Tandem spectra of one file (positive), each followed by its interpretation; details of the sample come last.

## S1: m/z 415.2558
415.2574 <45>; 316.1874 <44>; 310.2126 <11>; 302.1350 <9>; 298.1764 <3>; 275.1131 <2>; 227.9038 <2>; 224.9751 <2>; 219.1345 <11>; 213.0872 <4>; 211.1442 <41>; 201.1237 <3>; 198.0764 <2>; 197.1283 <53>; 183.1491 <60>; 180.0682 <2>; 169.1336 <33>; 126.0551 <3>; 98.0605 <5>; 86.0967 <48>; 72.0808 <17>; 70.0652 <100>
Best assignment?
C19H35N4O6+; most likely C19H34N4O6 as [M+H]+. No structure assigned. Estimated probability 0.99. Retention time: 2.7 min.
Fragment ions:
70.0652: C4H8N+
72.0808: C4H10N+
86.0967: C5H12N+
98.0605: C5H8NO+
169.1336: C9H17N2O+
183.1491: C10H19N2O+
197.1283: C10H17N2O2+
211.1442: C11H19N2O2+
219.1345: C9H19N2O4+
302.1350: C12H20N3O6+
310.2126: C16H28N3O3+
316.1874: C14H26N3O5+ (C5H9NO lost)
415.2574: precursor

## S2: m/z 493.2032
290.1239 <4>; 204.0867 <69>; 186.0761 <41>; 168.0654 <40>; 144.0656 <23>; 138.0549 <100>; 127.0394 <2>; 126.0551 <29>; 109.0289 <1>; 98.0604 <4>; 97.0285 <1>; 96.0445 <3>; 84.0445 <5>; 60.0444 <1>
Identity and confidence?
C20H33N2O12+; most likely C20H32N2O12 as [M+H]+. No structure assigned. Likely class: Organooxygen compounds. Estimated probability 0.93. Retention time: 2.8 min.
Fragment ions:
84.0445: C4H6NO+
126.0551: C6H8NO2+
138.0549: C7H8NO2+
144.0656: C6H10NO3+
168.0654: C8H10NO3+
186.0761: C8H12NO4+
204.0867: C8H14NO5+

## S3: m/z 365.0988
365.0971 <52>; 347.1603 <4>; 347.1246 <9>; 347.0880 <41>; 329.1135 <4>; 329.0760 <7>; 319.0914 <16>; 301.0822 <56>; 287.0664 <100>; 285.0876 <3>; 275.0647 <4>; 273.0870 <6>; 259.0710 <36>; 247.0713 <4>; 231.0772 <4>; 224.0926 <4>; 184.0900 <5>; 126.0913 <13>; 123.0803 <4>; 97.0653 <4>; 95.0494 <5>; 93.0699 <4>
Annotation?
C16H17N2O8+; most likely C16H16N2O8 as [M+H]+. No structure assigned. Estimated probability 0.80. Retention time: 3.2 min.
Fragment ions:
95.0494: C6H7O+
126.0913: C7H12NO+
224.0926: C11H14NO4+
231.0772: C12H11N2O3+
259.0710: C13H11N2O4+
273.0870: C14H13N2O4+ (C2H4O4 lost)
287.0664: C14H11N2O5+ (C2H6O3 lost)
301.0822: C15H13N2O5+ (CH2O2 + H2O lost)
319.0914: C15H15N2O6+ (CH2O2 lost)
329.0760: C16H13N2O6+ (2 H2O lost)
347.0880: C16H15N2O7+ (H2O lost)
365.0971: precursor

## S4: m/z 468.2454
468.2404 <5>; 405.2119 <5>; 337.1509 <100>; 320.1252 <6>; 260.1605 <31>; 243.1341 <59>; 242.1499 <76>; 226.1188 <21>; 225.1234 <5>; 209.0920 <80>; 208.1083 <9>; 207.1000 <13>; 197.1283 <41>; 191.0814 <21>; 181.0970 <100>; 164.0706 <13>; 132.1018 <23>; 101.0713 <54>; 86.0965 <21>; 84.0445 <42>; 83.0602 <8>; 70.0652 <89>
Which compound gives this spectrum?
C21H34N5O7+; most likely C21H33N5O7 as [M+H]+. No structure assigned. Estimated probability 0.94. Retention time: 3.4 min.
Fragment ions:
70.0652: C4H8N+
83.0602: C4H7N2+
84.0445: C4H6NO+
86.0965: C5H12N+
101.0713: C4H9N2O+
132.1018: C6H14NO2+
164.0706: C9H10NO2+
181.0970: C9H13N2O2+
191.0814: C10H11N2O2+
197.1283: C10H17N2O2+
207.1000: C10H13N3O2+•
208.1083: C10H14N3O2+
209.0920: C10H13N2O3+
225.1234: C11H17N2O3+
226.1188: C10H16N3O3+
242.1499: C11H20N3O3+
243.1341: C11H19N2O4+
260.1605: C11H22N3O4+
320.1252: C15H18N3O5+
337.1509: C15H21N4O5+
405.2119: C20H29N4O5+ (CH5NO2 lost)
468.2404: precursor

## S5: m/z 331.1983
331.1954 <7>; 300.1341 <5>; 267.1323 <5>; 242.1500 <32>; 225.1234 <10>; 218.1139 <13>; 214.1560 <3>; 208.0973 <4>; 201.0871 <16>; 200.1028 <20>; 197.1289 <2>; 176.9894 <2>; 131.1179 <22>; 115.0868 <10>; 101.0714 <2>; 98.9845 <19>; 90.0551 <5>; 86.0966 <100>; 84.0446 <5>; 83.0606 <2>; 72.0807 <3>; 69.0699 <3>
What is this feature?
C14H27N4O5+; most likely C14H26N4O5 as [M+H]+. No structure assigned. Estimated probability 0.98. Retention time: 2.4 min.
Possible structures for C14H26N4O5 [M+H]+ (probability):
Leu-Gln-Ala, CC(C)CC(N)C(=O)NC(CCC(N)=O)C(=O)NC(C)C(=O)O: 16%
Ile-Gln-Ala, CCC(C)C(N)C(=O)NC(CCC(N)=O)C(=O)NC(C)C(=O)O: 13%
none of these: 71%
Fragment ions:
84.0446: C4H6NO+
86.0966: C5H12N+
90.0551: C3H8NO2+
115.0868: C5H11N2O+
131.1179: C6H15N2O+
200.1028: C8H14N3O3+
201.0871: C8H13N2O4+
208.0973: C11H14NO3+
218.1139: C8H16N3O4+
225.1234: C11H17N2O3+
242.1500: C11H20N3O3+ (C3H7NO2 lost)
331.1954: precursor

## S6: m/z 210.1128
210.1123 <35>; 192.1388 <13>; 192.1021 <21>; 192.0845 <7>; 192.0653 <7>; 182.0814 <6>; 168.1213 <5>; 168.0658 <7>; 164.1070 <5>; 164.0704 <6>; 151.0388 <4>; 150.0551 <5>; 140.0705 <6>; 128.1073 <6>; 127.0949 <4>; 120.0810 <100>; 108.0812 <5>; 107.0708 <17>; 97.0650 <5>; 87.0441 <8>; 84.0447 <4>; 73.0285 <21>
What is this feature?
C11H16NO3+; most likely C11H15NO3 as [M+H]+. No structure assigned. Estimated probability 0.91. Retention time: 2.7 min.
Fragment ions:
73.0285: C3H5O2+
84.0447: C4H6NO+
87.0441: C4H7O2+
97.0650: C6H9O+
107.0708: C4H11O3+
108.0812: C7H10N+
120.0810: C8H10N+ (C3H6O3 lost)
128.1073: C7H14NO+ (C4H2O2 lost)
140.0705: C7H10NO2+ (C4H6O lost)
150.0551: C8H8NO2+ (C3H8O lost)
151.0388: C8H7O3+ (C3H9N lost)
164.0704: C9H10NO2+ (C2H6O lost)
164.1070: C10H14NO+ (CH2O2 lost)
168.0658: C8H10NO3+ (C3H6 lost)
182.0814: C9H12NO3+ (C2H4 lost)
192.1021: C11H14NO2+ (H2O lost)
210.1123: precursor

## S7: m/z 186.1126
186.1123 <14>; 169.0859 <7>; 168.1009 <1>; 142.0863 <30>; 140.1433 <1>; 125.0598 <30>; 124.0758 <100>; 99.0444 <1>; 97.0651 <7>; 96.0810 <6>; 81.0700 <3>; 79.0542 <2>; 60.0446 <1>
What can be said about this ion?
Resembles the [M+H-2H2O]+ spectrum of pantothenic acid (CC(C)(CO)C(O)C(=O)NCCC(=O)O, m/z 184.0968); the precursor differs by +H2. That gives C9H16NO3+. Treat the relationship as a lead only. Retention time: 3.3 min.
Fragment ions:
79.0542: C6H7+
81.0700: C6H9+
96.0810: C6H10N+ (C3H6O3 lost)
97.0651: C6H9O+ (C3H7NO2 lost)
124.0758: C7H10NO+ (C2H6O2 lost)
142.0863: C7H12NO2+ (C2H4O lost)
186.1123: precursor

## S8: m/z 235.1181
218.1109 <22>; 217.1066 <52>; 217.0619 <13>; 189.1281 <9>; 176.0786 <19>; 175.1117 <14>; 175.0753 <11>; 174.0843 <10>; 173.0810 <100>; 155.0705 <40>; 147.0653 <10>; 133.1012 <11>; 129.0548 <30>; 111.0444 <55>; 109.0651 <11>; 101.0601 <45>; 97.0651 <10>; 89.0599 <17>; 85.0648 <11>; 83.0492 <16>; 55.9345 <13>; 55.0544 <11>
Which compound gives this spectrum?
C10H19O6+; most likely C10H18O6 as [M+H]+. No structure assigned. Estimated probability 0.99. Retention time: 3.3 min.
Possible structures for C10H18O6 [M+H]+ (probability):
6-[2-(2-hydroxyethoxy)ethoxy]-6-oxohexanoic acid, O=C(O)CCCCC(=O)OCCOCCO: 10%
bis(2-hydroxyethyl) hexanedioate, O=C(CCCCC(=O)OCCO)OCCO: 7%
none of these: 83%
Fragment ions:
55.0544: C4H7+
83.0492: C5H7O+
85.0648: C5H9O+
89.0599: C4H9O2+
97.0651: C6H9O+
101.0601: C5H9O2+
109.0651: C7H9O+
111.0444: C6H7O2+
129.0548: C6H9O3+
147.0653: C6H11O4+ (C4H8O2 lost)
155.0705: C8H11O3+ (C2H8O3 lost)
173.0810: C8H13O4+ (C2H6O2 lost)
217.1066: C10H17O5+ (H2O lost)

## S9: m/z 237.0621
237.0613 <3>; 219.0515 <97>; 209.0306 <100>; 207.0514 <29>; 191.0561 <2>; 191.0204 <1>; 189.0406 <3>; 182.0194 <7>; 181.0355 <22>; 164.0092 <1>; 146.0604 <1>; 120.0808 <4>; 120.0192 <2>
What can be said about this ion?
C9H9N4O4+; most likely C9H8N4O4 as [M+H]+. No structure assigned. Estimated probability 0.97. Retention time: 2.5 min.
Fragment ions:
181.0355: C6H5N4O3+ (C3H4O lost)
182.0194: C6H4N3O4+ (C3H5N lost)
207.0514: C8H7N4O3+ (CH2O lost)
209.0306: C7H5N4O4+ (C2H4 lost)
219.0515: C9H7N4O3+ (H2O lost)
237.0613: precursor

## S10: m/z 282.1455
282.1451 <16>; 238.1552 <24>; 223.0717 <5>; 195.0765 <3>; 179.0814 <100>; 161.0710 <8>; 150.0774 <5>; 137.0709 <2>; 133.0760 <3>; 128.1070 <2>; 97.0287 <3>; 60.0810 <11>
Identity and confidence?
Ion formula probably C13H20N3O4+. Estimated probability 0.67. Retention time: 2.3 min.
Fragment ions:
60.0810: C3H10N+
161.0710: C9H9N2O+
179.0814: C9H11N2O2+
223.0717: C10H11N2O4+ (C3H9N lost)
238.1552: C12H20N3O2+ (CO2 lost)
282.1451: precursor

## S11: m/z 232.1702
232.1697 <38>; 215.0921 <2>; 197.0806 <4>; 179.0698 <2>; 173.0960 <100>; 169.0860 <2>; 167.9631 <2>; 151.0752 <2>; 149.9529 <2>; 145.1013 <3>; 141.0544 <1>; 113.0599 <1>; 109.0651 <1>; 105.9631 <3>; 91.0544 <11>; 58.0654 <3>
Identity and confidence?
Composition C15H22NO+; not identified further. Estimated probability 1.00. Retention time: 3.1 min.
Fragment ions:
91.0544: C7H7+
173.0960: C12H13O+ (C3H9N lost)
232.1697: precursor

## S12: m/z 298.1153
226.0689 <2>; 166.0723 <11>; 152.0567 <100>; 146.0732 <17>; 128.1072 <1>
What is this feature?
Composition C11H16N5O5+; not identified further. Estimated probability 0.95. Retention time: 2.4 min.
Fragment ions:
152.0567: C5H6N5O+
166.0723: C6H8N5O+

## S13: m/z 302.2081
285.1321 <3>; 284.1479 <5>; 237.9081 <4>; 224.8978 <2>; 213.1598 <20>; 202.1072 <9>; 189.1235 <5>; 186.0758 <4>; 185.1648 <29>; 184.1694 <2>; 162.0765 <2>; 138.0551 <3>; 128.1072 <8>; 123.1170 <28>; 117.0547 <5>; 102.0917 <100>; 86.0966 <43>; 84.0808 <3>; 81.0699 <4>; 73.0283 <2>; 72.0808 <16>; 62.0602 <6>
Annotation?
C14H28N3O4+; most likely C14H27N3O4 as [M+H]+. No structure assigned. Estimated probability 0.97. Retention time: 2.6 min.
Fragment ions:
62.0602: C2H8NO+
72.0808: C4H10N+
81.0699: C6H9+
86.0966: C5H12N+
102.0917: C5H12NO+
117.0547: C5H9O3+
123.1170: C9H15+
128.1072: C7H14NO+
185.1648: C10H21N2O+
186.0758: C8H12NO4+
189.1235: C8H17N2O3+
202.1072: C9H16NO4+
213.1598: C11H21N2O2+ (C3H7NO2 lost)

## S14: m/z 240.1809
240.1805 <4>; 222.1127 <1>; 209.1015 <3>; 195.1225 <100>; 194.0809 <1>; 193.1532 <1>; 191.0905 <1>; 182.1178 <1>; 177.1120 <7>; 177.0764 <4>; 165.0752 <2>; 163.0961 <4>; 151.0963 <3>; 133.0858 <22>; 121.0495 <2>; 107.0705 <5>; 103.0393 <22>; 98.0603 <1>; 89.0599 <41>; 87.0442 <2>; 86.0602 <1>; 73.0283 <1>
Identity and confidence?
C10H26NO5+; most likely C10H22O5 as [M+NH4]+. No structure assigned. Likely class: Organooxygen compounds. Estimated probability 0.93. Retention time: 2.5 min.
Possible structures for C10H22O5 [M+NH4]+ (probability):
3,6,9,12-Tetraoxatetradecan-1-ol, CCOCCOCCOCCOCCO: 41%
none of these: 59%
Fragment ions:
89.0599: C4H9O2+
103.0393: C4H7O3+
107.0705: C4H11O3+
163.0961: C7H15O4+ (C3H11NO lost)
177.1120: C8H17O4+ (C2H9NO lost)
195.1225: C8H19O5+ (C2H7N lost)
240.1805: precursor

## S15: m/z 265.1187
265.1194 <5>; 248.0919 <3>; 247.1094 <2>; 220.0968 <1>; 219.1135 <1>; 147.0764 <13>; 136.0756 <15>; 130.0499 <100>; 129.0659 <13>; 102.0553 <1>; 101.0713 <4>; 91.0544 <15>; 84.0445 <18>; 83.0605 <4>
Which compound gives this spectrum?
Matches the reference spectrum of Phenylacetylglutamine. Formula C13H16N2O4, ion [M+H]+, structure C(=O)(O)C(CCC(N)=O)NC(=O)Cc1ccccc1. A positional isomer or stereoisomer could give the same spectrum. Retention time: 3.3 min.
Fragment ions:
83.0605: C4H7N2+
84.0445: C4H6NO+
91.0544: C7H7+ benzyl/tropylium
101.0713: C4H9N2O+
102.0553: C4H8NO2+
129.0659: C5H9N2O2+
130.0499: C5H8NO3+ (*C(CCC(N)=O)C(=O)O)
136.0756: C8H10NO+ (*NC(=O)Cc1ccccc1)
147.0764: C5H11N2O3+ (*NC(CCC(N)=O)C(=O)O)
219.1135: C12H15N2O2+ (CH2O2 lost)
248.0919: C13H14NO4+ (NH3 lost)
265.1194: precursor

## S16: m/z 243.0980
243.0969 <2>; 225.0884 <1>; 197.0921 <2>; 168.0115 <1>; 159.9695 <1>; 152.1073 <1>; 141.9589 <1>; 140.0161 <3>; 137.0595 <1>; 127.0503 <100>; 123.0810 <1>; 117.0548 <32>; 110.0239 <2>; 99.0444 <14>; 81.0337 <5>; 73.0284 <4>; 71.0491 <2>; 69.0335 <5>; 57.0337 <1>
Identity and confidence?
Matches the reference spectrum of Thymidine. Formula C10H14N2O5, ion [M+H]+, structure Cc1cn(C2CC(O)C(CO)O2)c(=O)nc1O. Retention time: 2.4 min.
Fragment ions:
69.0335: C4H5O+
71.0491: C4H7O+
73.0284: C3H5O2+
81.0337: C5H5O+
99.0444: C5H7O2+
110.0239: C5H4NO2+
117.0548: C5H9O3+ (*C1CC(O)C(CO)O1)
127.0503: C5H7N2O2+ (*n1cc(C)c(O)nc1=O)
243.0969: precursor

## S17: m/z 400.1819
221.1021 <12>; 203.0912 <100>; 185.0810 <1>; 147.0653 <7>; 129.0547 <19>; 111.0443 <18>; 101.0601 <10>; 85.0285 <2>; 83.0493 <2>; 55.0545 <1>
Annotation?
C15H30NO11+; most likely C15H26O11 as [M+NH4]+. No structure assigned. Estimated probability 1.00. Retention time: 2.6 min.
Fragment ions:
101.0601: C5H9O2+
111.0443: C6H7O2+
129.0547: C6H9O3+
147.0653: C6H11O4+
203.0912: C9H15O5+
221.1021: C9H17O6+

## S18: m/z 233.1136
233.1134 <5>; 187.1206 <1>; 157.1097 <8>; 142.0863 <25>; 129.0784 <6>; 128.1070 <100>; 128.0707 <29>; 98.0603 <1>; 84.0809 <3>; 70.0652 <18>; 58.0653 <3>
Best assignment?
Ion formula probably C9H17N2O5+. Estimated probability 0.61. Retention time: 2.1 min.
Possible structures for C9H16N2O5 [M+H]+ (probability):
4-nitrooxybutyl (2S)-pyrrolidine-2-carboxylate, O=C(OCCCCO[N+](=O)[O-])C1CCCN1: 10%
none of these: 90%
Fragment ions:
70.0652: C4H8N+
128.0707: C6H10NO2+
128.1070: C7H14NO+
142.0863: C7H12NO2+ (C2H5NO3 lost)
233.1134: precursor

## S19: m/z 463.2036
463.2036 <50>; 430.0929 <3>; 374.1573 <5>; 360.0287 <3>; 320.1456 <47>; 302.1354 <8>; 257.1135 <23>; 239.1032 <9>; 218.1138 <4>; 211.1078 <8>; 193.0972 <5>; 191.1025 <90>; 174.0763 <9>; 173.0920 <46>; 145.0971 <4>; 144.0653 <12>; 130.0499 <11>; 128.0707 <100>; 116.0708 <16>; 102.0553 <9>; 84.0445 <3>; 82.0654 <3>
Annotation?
C18H31N4O10+; most likely C18H30N4O10 as [M+H]+. No structure assigned. Estimated probability 0.97. Retention time: 2.0 min.
Possible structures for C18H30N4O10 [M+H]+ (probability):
CC(O)C(=O)NC(C)C(=O)NC(CCC(=O)NC(CCCC(N)C(=O)O)C(=O)O)C(=O)O (in silico): 22%
none of these: 78%
Fragment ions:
102.0553: C4H8NO2+
116.0708: C5H10NO2+
128.0707: C6H10NO2+
130.0499: C5H8NO3+
144.0653: C6H10NO3+
173.0920: C7H13N2O3+
174.0763: C7H12NO4+
191.1025: C7H15N2O4+
193.0972: C10H13N2O2+
211.1078: C10H15N2O3+
239.1032: C11H15N2O4+
257.1135: C11H17N2O5+
302.1354: C12H20N3O6+
320.1456: C12H22N3O7+
463.2036: precursor

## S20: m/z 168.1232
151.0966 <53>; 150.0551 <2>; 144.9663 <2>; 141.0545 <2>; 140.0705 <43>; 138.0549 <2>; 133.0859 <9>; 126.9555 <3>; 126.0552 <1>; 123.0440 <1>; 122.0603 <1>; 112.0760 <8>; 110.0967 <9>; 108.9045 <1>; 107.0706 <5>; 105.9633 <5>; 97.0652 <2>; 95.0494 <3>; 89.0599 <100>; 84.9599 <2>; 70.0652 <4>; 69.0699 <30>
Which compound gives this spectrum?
C6H18NO4+; most likely C6H14O4 as [M+NH4]+. No structure assigned. Estimated probability 0.99. Retention time: 2.2 min.
Possible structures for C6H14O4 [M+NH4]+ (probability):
Triethylene glycol, OCCOCCOCCO: 30%
none of these: 70%
Fragment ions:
69.0699: C5H9+ (CH9NO4 lost)
89.0599: C4H9O2+ (C2H9NO2 lost)
107.0706: C4H11O3+ (C2H7NO lost)
133.0859: C6H13O3+ (H2O + NH3 lost)
151.0966: C6H15O4+ (NH3 lost)

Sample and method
Source given for the study: Cyanobacteria
MS platform: Q Exactive
Study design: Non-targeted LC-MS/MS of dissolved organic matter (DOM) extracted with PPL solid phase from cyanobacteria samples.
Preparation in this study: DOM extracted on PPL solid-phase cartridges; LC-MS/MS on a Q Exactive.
Extract: PPL solid phase extraction
Material: dissolved organic matter PPL extract
Data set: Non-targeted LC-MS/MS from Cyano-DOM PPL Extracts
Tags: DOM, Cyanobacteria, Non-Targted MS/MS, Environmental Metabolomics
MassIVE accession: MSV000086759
